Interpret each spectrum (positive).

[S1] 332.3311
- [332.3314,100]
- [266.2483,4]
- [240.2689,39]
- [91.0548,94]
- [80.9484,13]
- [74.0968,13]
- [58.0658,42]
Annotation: Assigned ions: 240.2689 C16H34N+, 91.0548 C7H7+, 74.0968 C4H12N+, 58.0658 C3H8N+. Composition C23H42N+; not identified further. Likely class: Benzene and substituted derivatives. Estimated probability 1.00. Retention time: 675 s.

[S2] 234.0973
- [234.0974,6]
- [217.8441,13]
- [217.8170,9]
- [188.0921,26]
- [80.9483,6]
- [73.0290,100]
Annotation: Assigned ions: 188.0921 C8H14NO4+, 73.0290 C3H5O2+. Composition C9H16NO6+; not identified further. Estimated probability 0.97. Retention time: 811 s.

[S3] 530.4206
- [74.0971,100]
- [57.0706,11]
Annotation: Main product ions: 74.0971 C4H12N+, 57.0706 C4H9+. Composition C33H56NO4+; not identified further. Estimated probability 0.92. Retention time: 654 s.

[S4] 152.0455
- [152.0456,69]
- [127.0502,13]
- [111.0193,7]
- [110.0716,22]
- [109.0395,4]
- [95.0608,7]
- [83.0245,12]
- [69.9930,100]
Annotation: Fragment formulas: 111.0193 C4H3N2O2+, 109.0395 C5H5N2O+, 83.0245 C3H3N2O+, 69.9930 C2NO2+. Ion formula probably C6H6N3O2+. Estimated probability 0.81. Retention time: 888 s.

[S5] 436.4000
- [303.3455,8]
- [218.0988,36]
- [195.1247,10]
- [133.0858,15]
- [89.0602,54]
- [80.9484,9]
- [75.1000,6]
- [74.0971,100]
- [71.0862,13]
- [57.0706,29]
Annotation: Main product ions: 71.0862 C5H11+, 57.0706 C4H9+. Composition C24H54NO5+; not identified further. Likely class: Organooxygen compounds. Estimated probability 0.99. Retention time: 685 s.

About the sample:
Source given for the study: environmental samples
Acquired on: Q Exactive
Study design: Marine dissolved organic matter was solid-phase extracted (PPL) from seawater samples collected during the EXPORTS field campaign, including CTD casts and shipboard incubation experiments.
Method: LC-MS/MS positive mode, Q Exactive
Material: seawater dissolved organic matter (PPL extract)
Setting: shipboard incubation experiment
Project: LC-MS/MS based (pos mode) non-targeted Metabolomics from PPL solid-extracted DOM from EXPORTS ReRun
